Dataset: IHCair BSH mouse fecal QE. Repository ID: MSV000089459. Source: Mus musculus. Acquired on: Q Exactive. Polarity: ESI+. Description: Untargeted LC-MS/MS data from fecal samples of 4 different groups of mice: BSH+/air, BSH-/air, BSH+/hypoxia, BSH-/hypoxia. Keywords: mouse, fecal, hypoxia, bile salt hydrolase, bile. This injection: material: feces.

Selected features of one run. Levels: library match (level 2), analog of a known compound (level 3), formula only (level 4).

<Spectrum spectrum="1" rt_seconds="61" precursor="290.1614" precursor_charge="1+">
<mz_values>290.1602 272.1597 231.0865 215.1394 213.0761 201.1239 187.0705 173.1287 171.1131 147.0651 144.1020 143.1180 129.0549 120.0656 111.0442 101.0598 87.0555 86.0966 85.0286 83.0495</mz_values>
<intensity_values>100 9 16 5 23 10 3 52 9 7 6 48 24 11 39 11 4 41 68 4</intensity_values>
<ann>"precursor" "" "C10H15O6+ (C3H9N lost)" "" "C10H13O5+ (C3H11NO lost)" "" "" "" "" "C6H11O4+" "C7H14NO2+" "" "C6H9O3+" "C4H10NO3+" "C6H7O2+" "C5H9O2+" "" "C5H12N+" "C4H5O2+" "C5H7O+"</ann>
</Spectrum>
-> Lipid: CAR 6:1;O2 (C13H23NO6, [M+H]+).

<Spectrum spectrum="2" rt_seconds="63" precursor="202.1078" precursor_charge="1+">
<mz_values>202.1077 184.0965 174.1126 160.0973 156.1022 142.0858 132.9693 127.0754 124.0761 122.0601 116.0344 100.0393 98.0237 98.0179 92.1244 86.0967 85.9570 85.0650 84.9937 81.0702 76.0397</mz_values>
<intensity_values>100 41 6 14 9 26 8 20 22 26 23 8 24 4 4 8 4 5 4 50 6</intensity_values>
<ann>"precursor" "C9H14NO3+ (H2O lost)" "C8H16NO3+ (CO lost)" "C7H14NO3+ (C2H2O lost)" "C8H14NO2+ (CH2O2 lost)" "C7H12NO2+ (C2H4O2 lost)" "" "C7H11O2+ (C2H5NO2 lost)" "C7H10NO+ (C2H6O3 lost)" "C7H8NO+ (C2H8O3 lost)" "C4H6NO3+ (C5H10O lost)" "C4H6NO2+" "C4H4NO2+" "" "" "C5H12N+" "" "C5H9O+" "" "C6H9+" "C2H6NO2+"</ann>
</Spectrum>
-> Composition C9H16NO4+; not identified further. (p = 1.00)

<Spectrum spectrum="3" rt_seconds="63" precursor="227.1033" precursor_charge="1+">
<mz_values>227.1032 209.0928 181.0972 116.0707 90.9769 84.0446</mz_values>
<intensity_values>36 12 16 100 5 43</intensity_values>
<ann>"precursor" "C10H13N2O3+ (H2O lost)" "C9H13N2O2+ (CH2O2 lost)" "C5H10NO2+" "" "C4H6NO+"</ann>
</Spectrum>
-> Level 3: C10H14N2O4 | [M+H]+ | PyroGlu-Pro or isomer | O=C1CCC(C(=O)N2CCCC2C(=O)O)N1

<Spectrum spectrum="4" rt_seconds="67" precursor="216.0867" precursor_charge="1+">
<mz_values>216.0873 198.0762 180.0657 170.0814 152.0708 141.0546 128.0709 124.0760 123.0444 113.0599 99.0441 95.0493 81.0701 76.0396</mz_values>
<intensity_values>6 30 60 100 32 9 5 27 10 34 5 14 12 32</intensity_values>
<ann>"precursor" "C9H12NO4+ (H2O lost)" "C9H10NO3+ (2 H2O lost)" "C8H12NO3+ (CH2O2 lost)" "C8H10NO2+ (CH2O2 + H2O lost)" "C7H9O3+ (C2H5NO2 lost)" "C6H10NO2+ (C3H4O3 lost)" "C7H10NO+ (C2H4O4 lost)" "C7H7O2+ (C2H7NO3 lost)" "C6H9O2+" "C5H7O2+" "C6H7O+" "C6H9+" "C2H6NO2+"</ann>
</Spectrum>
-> Likely formula C9H13NO5 ([M+H]+, ion C9H14NO5+). Likely class: Carboxylic acids and derivatives. (p = 0.96)

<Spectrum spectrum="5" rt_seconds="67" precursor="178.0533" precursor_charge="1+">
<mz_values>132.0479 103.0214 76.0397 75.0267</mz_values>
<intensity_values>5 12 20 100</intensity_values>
<ann>"C5H10NOS+ (CH2O2 lost)" "C4H7OS+ (C2H5NO2 lost)" "C2H6NO2+" "C3H7S+"</ann>
</Spectrum>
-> Likely formula C6H11NO3S ([M+H]+, ion C6H12NO3S+). (p = 0.99).
Structure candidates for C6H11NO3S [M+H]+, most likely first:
- 2-(3-methylsulfanylpropanoylamino)acetic acid, CSCCC(=O)NCC(=O)O (in silico), p=20%
- something else, p=80%

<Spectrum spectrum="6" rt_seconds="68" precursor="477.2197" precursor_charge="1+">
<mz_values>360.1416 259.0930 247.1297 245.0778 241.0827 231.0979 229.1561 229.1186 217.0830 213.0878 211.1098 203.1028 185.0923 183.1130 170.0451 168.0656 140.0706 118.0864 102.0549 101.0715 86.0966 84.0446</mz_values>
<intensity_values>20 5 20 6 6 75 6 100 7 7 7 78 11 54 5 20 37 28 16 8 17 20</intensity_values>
<ann>"C14H22N3O8+" "C10H15N2O6+" "C10H19N2O5+" "C9H13N2O6+" "C10H13N2O5+" "C9H15N2O5+" "" "C10H17N2O4+" "C8H13N2O5+" "C9H13N2O4+" "" "C8H15N2O4+" "C8H13N2O3+" "C9H15N2O2+" "C7H8NO4+" "C8H10NO3+" "C7H10NO2+" "C5H12NO2+" "C4H8NO2+" "C4H9N2O+" "C5H12N+" "C4H6NO+"</ann>
</Spectrum>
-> Likely formula C19H32N4O10 ([M+H]+, ion C19H33N4O10+). Likely class: Polypeptides. (p = 0.98).
Structure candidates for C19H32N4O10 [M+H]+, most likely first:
- CC(C)C(NC(=O)C(CCC(=O)O)NC(=O)C(CCC(=O)O)NC(=O)C(N)C(C)O)C(=O)O (in silico), p=16%
- something else, p=84%

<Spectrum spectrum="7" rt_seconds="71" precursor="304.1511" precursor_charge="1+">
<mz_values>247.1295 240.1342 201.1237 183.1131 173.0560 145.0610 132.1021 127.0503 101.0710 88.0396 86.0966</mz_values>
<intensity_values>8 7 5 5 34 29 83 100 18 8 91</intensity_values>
<ann>"C10H19N2O5+ (C2H3NO lost)" "C11H18N3O3+ (CH2O2 + H2O lost)" "C9H17N2O3+" "C9H15N2O2+" "C6H9N2O4+" "C5H9N2O3+" "C6H14NO2+" "C5H7N2O2+" "C4H9N2O+" "C3H6NO2+" "C5H12N+"</ann>
</Spectrum>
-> Likely formula C12H21N3O6 ([M+H]+, ion C12H22N3O6+). (p = 0.98).
Structure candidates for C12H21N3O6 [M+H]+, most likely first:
- Gly-Asp-Leu, CC(C)CC(NC(=O)C(CC(=O)O)NC(=O)CN)C(=O)O, p=11%
- Gly-Asp-Ile, CCC(C)C(NC(=O)C(CC(=O)O)NC(=O)CN)C(=O)O, p=11%
- something else, p=78%

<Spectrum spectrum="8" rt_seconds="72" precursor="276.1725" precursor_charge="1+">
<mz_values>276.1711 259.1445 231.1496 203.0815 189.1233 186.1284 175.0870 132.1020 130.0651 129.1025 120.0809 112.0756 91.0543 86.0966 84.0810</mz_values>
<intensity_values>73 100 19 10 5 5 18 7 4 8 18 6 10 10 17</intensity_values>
<ann>"precursor" "C15H19N2O2+ (NH3 lost)" "C14H19N2O+ (CH3NO lost)" "C11H11N2O2+ (C4H11N lost)" "" "C13H16N+ (C2H6N2O2 lost)" "C10H11N2O+" "C6H14NO2+" "C9H8N+" "C6H13N2O+" "C8H10N+" "C6H10NO+" "C7H7+" "C5H12N+" "C5H10N+"</ann>
</Spectrum>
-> Composition C15H22N3O2+; not identified further. Likely class: Carboxylic acids and derivatives. (p = 1.00).
Structure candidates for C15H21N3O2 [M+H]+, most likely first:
- 3-(4-aminobutyl)-6-benzylpiperazine-2,5-dione, NCCCCC1NC(=O)C(Cc2ccccc2)NC1=O, p=41%
- something else, p=59%

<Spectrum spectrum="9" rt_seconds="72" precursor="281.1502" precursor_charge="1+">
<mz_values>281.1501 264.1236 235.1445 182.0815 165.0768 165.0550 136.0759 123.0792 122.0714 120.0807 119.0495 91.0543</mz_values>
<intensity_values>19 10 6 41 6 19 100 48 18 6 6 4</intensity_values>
<ann>"precursor" "C14H18NO4+ (NH3 lost)" "C13H19N2O2+ (CH2O2 lost)" "C9H12NO3+ (C5H9NO lost)" "" "C9H9O3+" "C8H10NO+" "" "" "C8H10N+" "C8H7O+" "C7H7+"</ann>
</Spectrum>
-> Likely formula C14H20N2O4 ([M+H]+, ion C14H21N2O4+). Likely class: Carboxylic acids and derivatives. (p = 0.99).
Structure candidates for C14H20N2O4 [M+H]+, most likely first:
- 2-(5-aminopentanoylamino)-3-(4-hydroxyphenyl)propanoic acid, NCCCCC(=O)NC(Cc1ccc(O)cc1)C(=O)O, p=7%
- Val-Tyr, CC(C)C(N)C(=O)NC(Cc1ccc(O)cc1)C(=O)O, p=6%
- something else, p=87%

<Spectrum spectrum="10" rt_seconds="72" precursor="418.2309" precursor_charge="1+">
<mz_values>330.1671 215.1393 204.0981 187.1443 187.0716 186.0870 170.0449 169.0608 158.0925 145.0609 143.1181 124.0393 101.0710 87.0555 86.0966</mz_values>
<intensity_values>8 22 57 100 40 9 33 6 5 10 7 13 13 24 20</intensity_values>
<ann>"C14H24N3O6+ (C3H8N2O lost)" "C10H19N2O3+" "C7H14N3O4+" "C9H19N2O2+" "C7H11N2O4+" "C7H12N3O3+" "C7H8NO4+" "C7H9N2O3+" "C6H12N3O2+" "C5H9N2O3+" "C7H15N2O+" "C6H6NO2+" "C4H9N2O+" "C3H7N2O+" "C5H12N+"</ann>
</Spectrum>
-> Likely formula C17H31N5O7 ([M+H]+, ion C17H32N5O7+). Likely class: Polypeptides. (p = 0.97).
Structure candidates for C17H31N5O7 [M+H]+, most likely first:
- CC(C)CC(NC(=O)C(N)C(C)O)C(=O)NC(CC(N)=O)C(=O)NC(C)C(=O)O (in silico), p=10%
- CCC(C)C(NC(=O)C(N)C(C)O)C(=O)NC(CC(N)=O)C(=O)NC(C)C(=O)O (in silico), p=4%
- something else, p=86%

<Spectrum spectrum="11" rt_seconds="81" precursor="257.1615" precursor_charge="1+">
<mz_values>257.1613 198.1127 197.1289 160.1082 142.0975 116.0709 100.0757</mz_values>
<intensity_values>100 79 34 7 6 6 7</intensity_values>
<ann>"precursor" "C10H16NO3+ (CH5N3 lost)" "C10H17N2O2+ (CH4N2O lost)" "C6H14N3O2+ (C5H7NO lost)" "C6H12N3O+" "C5H10NO2+" "C5H10NO+"</ann>
</Spectrum>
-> Likely formula C11H20N4O3 ([M+H]+, ion C11H21N4O3+). Likely class: Carboxylic acids and derivatives. (p = 0.96).
Structure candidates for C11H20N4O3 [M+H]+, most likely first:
- N=C(N)NCCCCC(=O)N1CCCC1C(=O)O (in silico), p=20%
- something else, p=80%

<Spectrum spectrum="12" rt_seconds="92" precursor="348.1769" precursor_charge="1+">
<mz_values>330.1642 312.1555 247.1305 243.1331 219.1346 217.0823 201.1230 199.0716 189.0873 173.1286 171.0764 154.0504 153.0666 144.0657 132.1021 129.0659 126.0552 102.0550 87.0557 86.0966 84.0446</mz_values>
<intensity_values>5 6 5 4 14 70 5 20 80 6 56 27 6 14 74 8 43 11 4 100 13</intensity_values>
<ann>"" "C14H22N3O5+ (2 H2O lost)" "" "" "C9H19N2O4+" "C8H13N2O5+" "C9H17N2O3+" "C8H11N2O4+" "C7H13N2O4+" "C8H17N2O2+" "C7H11N2O3+" "C7H8NO3+" "C7H9N2O2+" "C6H10NO3+" "C6H14NO2+" "C5H9N2O2+" "C6H8NO2+" "C4H8NO2+" "C3H7N2O+" "C5H12N+" "C4H6NO+"</ann>
</Spectrum>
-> Likely formula C14H25N3O7 ([M+H]+, ion C14H26N3O7+). (p = 0.99)

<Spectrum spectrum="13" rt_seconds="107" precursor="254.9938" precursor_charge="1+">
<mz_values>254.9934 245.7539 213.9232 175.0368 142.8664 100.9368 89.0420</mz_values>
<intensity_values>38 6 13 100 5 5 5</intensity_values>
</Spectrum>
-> No annotation.

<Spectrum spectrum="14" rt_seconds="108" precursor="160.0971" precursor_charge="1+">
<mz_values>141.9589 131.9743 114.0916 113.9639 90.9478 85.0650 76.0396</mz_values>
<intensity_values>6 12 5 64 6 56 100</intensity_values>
<ann>"" "" "C6H12NO+ (CH2O2 lost)" "" "" "C5H9O+ (C2H5NO2 lost)" "C2H6NO2+ (C5H8O lost)"</ann>
</Spectrum>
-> Likely formula C7H13NO3 ([M+H]+, ion C7H14NO3+). Likely class: Carboxylic acids and derivatives. (p = 1.00).
Structure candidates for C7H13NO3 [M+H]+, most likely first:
- Gly-C5:0, CCCCC(=O)NCC(=O)O, p=7%
- Isovalerylglycine, CC(C)CC(=O)NCC(=O)O, p=7%
- something else, p=86%

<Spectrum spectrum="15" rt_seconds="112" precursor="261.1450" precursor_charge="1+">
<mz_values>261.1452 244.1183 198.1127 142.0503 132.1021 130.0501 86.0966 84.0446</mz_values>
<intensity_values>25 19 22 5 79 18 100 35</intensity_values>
<ann>"precursor" "C11H18NO5+ (NH3 lost)" "C10H16NO3+ (CH5NO2 lost)" "C6H8NO3+" "C6H14NO2+" "C5H8NO3+" "C5H12N+" "C4H6NO+"</ann>
</Spectrum>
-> Level 2: gamma-Glutamylleucine | C11H20N2O5 | [M+H]+ | N(C(=O)CCC(N)C(=O)O)C(CC(C)C)C(=O)O Stereochemistry is not determined.

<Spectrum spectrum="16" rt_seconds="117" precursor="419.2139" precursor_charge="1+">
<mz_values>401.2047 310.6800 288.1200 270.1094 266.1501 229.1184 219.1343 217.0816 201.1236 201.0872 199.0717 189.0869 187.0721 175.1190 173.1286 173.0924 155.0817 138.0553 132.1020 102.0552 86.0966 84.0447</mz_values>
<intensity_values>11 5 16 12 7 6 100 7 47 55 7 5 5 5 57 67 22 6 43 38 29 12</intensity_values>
<ann>"C17H29N4O7+ (H2O lost)" "" "C11H18N3O6+" "C11H16N3O5+" "C13H20N3O3+" "C10H17N2O4+" "C9H19N2O4+" "C8H13N2O5+" "C9H17N2O3+" "C8H13N2O4+" "C8H11N2O4+" "C7H13N2O4+" "C7H11N2O4+" "C6H15N4O2+" "C8H17N2O2+" "C7H13N2O3+" "C7H11N2O2+" "C7H8NO2+" "C6H14NO2+" "C4H8NO2+" "C5H12N+" "C4H6NO+"</ann>
</Spectrum>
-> Likely formula C17H30N4O8 ([M+H]+, ion C17H31N4O8+). Likely class: Polypeptides. (p = 0.99).
Structure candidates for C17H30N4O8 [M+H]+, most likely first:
- CC(C)CC(NC(=O)C(CO)NC(=O)C(CCC(=O)O)NC(=O)C(C)N)C(=O)O (in silico), p=13%
- CCC(C)C(NC(=O)C(CO)NC(=O)C(CCC(=O)O)NC(=O)C(C)N)C(=O)O (in silico), p=4%
- something else, p=83%

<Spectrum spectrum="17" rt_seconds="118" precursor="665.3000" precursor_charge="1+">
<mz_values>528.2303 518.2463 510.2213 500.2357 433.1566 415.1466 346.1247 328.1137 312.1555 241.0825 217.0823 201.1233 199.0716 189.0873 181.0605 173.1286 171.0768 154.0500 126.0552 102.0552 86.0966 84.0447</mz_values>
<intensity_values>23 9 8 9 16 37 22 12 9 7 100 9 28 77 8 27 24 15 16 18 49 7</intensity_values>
<ann>"" "" "" "" "" "" "C13H20N3O8+" "" "C14H22N3O5+" "C10H13N2O5+" "C8H13N2O5+" "C9H17N2O3+" "C8H11N2O4+" "C7H13N2O4+" "C8H9N2O3+" "C8H17N2O2+" "C7H11N2O3+" "C7H8NO3+" "C6H8NO2+" "C4H8NO2+" "C5H12N+" "C4H6NO+"</ann>
</Spectrum>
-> Likely formula C26H44N6O14 ([M+H]+, ion C26H45N6O14+). (p = 0.97)

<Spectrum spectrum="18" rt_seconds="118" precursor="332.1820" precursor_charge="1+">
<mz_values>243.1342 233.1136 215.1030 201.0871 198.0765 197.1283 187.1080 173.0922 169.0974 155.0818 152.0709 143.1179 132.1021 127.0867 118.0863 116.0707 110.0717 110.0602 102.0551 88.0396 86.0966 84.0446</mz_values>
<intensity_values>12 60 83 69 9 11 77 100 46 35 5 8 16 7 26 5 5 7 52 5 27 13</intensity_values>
<ann>"C11H19N2O4+ (C3H7NO2 lost)" "C9H17N2O5+ (C5H9NO lost)" "C9H15N2O4+" "C8H13N2O4+" "C9H12NO4+" "C10H17N2O2+" "C8H15N2O3+" "C7H13N2O3+" "C8H13N2O2+" "C7H11N2O2+" "C8H10NO2+" "C7H15N2O+" "C6H14NO2+" "C6H11N2O+" "C5H12NO2+" "C5H10NO2+" "C5H8N3+" "C6H8NO+" "C4H8NO2+" "C3H6NO2+" "C5H12N+" "C4H6NO+"</ann>
</Spectrum>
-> Likely formula C14H25N3O6 ([M+H]+, ion C14H26N3O6+). (p = 0.94).
Structure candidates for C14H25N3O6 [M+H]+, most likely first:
- Asp-Val-Val, CC(C)C(NC(=O)C(NC(=O)C(N)CC(=O)O)C(C)C)C(=O)O, p=14%
- something else, p=86%

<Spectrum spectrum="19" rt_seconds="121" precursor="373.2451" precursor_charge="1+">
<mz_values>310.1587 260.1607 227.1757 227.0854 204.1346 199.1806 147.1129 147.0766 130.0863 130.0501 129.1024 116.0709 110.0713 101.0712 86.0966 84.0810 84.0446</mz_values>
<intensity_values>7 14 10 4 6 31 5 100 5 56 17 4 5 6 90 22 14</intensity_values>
<ann>"" "C11H22N3O4+" "C12H23N2O2+" "" "C8H18N3O3+" "C11H23N2O+" "C6H15N2O2+" "C5H11N2O3+" "C6H12NO2+" "C5H8NO3+" "C6H13N2O+" "C5H10NO2+" "C5H8N3+" "C4H9N2O+" "C5H12N+" "C5H10N+" "C4H6NO+"</ann>
</Spectrum>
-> Likely formula C17H32N4O5 ([M+H]+, ion C17H33N4O5+). (p = 0.96)

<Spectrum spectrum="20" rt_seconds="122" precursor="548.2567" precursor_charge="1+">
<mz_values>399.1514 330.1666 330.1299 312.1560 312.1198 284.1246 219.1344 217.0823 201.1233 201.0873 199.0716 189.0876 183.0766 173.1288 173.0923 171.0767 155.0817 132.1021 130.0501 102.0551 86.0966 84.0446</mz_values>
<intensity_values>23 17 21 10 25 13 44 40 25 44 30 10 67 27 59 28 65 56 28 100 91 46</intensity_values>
<ann>"C16H23N4O8+" "C14H24N3O6+" "C13H20N3O7+" "C14H22N3O5+" "C13H18N3O6+" "C12H18N3O5+" "C9H19N2O4+" "C8H13N2O5+" "C9H17N2O3+" "C8H13N2O4+" "C8H11N2O4+" "C7H13N2O4+" "C8H11N2O3+" "C8H17N2O2+" "C7H13N2O3+" "C7H11N2O3+" "C7H11N2O2+" "C6H14NO2+" "C5H8NO3+" "C4H8NO2+" "C5H12N+" "C4H6NO+"</ann>
</Spectrum>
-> Likely formula C22H37N5O11 ([M+H]+, ion C22H38N5O11+). Likely class: Polypeptides. (p = 0.98).
Structure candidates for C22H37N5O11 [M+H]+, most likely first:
- CC(C)CC(NC(=O)C(CO)NC(=O)C(CCC(=O)O)NC(=O)C(C)NC(=O)C(N)CCC(=O)O)C(=O)O (in silico), p=15%
- something else, p=85%

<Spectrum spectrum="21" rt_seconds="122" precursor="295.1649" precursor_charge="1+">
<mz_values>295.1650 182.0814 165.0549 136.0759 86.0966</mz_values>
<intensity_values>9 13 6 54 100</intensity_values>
<ann>"precursor" "C9H12NO3+" "C9H9O3+" "C8H10NO+" "C5H12N+"</ann>
</Spectrum>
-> Putatively Ile-Tyr (C15H22N2O4, [M+H]+): CCC(C)C(N)C(=O)NC(Cc1ccc(O)cc1)C(=O)O Isomers are not excluded. Compound class: Organic acids and derivatives / Carboxylic acids and derivatives.

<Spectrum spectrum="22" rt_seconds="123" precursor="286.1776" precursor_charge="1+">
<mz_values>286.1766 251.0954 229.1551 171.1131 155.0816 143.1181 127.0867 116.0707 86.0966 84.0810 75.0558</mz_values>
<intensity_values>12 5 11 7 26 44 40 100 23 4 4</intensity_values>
<ann>"precursor" "" "C11H21N2O3+ (C2H3NO lost)" "C8H15N2O2+" "C7H11N2O2+" "C7H15N2O+" "C6H11N2O+" "C5H10NO2+" "C5H12N+" "C5H10N+" "C2H7N2O+"</ann>
</Spectrum>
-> Composition C13H24N3O4+; not identified further. Likely class: Carboxylic acids and derivatives. (p = 1.00)

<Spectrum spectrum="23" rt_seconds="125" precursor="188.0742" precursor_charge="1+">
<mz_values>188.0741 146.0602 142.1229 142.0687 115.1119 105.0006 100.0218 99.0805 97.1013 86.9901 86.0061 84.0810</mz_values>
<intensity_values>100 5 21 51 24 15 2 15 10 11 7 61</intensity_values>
<ann>"precursor" "" "" "C7H12NS+ (CH2O2 lost)" "" "C3H5O2S+ (C5H9N lost)" "C4H6NS+ (C4H8O2 lost)" "C6H11O+ (C2H3NOS lost)" "C7H13+ (CHNO2S lost)" "C3H3OS+" "C3H4NS+" "C5H10N+"</ann>
</Spectrum>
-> Composition C8H14NO2S+; not identified further. Likely class: Carboxylic acids and derivatives. (p = 0.99).
Structure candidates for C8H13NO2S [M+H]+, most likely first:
- CC(C)CC1=NC(C(=O)O)CS1, p=17%
- CCCCC1=NC(C(=O)O)CS1 (in silico), p=16%
- 2-butan-2-yl-4,5-dihydro-1,3-thiazole-4-carboxylic acid, CCC(C)C1=NC(C(=O)O)CS1, p=10%
- 2-tert-butyl-4,5-dihydro-1,3-thiazole-4-carboxylic acid, CC(C)(C)C1=NC(C(=O)O)CS1, p=4%
- something else, p=53%

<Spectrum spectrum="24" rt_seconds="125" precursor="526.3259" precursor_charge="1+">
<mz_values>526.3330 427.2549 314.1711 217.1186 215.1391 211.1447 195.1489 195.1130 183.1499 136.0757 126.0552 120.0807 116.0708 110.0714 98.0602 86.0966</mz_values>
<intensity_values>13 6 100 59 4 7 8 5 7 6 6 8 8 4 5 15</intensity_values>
<ann>"" "C20H35N4O6+ (C5H9NO lost)" "C14H24N3O5+" "C9H17N2O4+" "C10H19N2O3+" "C11H19N2O2+" "C11H19N2O+" "C10H15N2O2+" "C10H19N2O+" "C8H10NO+" "C6H8NO2+" "C8H10N+" "C5H10NO2+" "C5H8N3+" "C5H8NO+" "C5H12N+"</ann>
</Spectrum>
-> Likely formula C25H43N5O7 ([M+H]+, ion C25H44N5O7+). Likely class: Polypeptides. (p = 0.94).
Structure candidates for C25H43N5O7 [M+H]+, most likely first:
- CCC(C)C(NC(=O)C(N)C(C)C)C(=O)N1CCCC1C(=O)N1CCCC1C(=O)NC(C(=O)O)C(C)O (in silico), p=10%
- CC(C)CC(NC(=O)C(N)C(C)C)C(=O)N1CCCC1C(=O)N1CCCC1C(=O)NC(C(=O)O)C(C)O (in silico), p=7%
- something else, p=83%

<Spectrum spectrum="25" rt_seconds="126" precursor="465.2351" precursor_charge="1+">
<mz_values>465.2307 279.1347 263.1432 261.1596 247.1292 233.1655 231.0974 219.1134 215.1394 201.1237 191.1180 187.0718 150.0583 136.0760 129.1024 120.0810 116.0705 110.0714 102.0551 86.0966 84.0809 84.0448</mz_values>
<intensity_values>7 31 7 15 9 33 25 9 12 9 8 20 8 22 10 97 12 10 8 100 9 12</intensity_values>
<ann>"precursor" "C14H19N2O4+" "C19H19O+" "C15H21N2O2+" "C10H19N2O5+" "C14H21N2O+" "C9H15N2O5+" "C12H15N2O2+" "C10H19N2O3+" "C9H17N2O3+" "C11H15N2O+" "C7H11N2O4+" "" "C8H10NO+" "C6H13N2O+" "C8H10N+" "C5H10NO2+" "C5H8N3+" "C4H8NO2+" "C5H12N+" "C5H10N+" "C4H6NO+"</ann>
</Spectrum>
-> Likely formula C22H32N4O7 ([M+H]+, ion C22H33N4O7+). Likely class: Polypeptides. (p = 0.91)
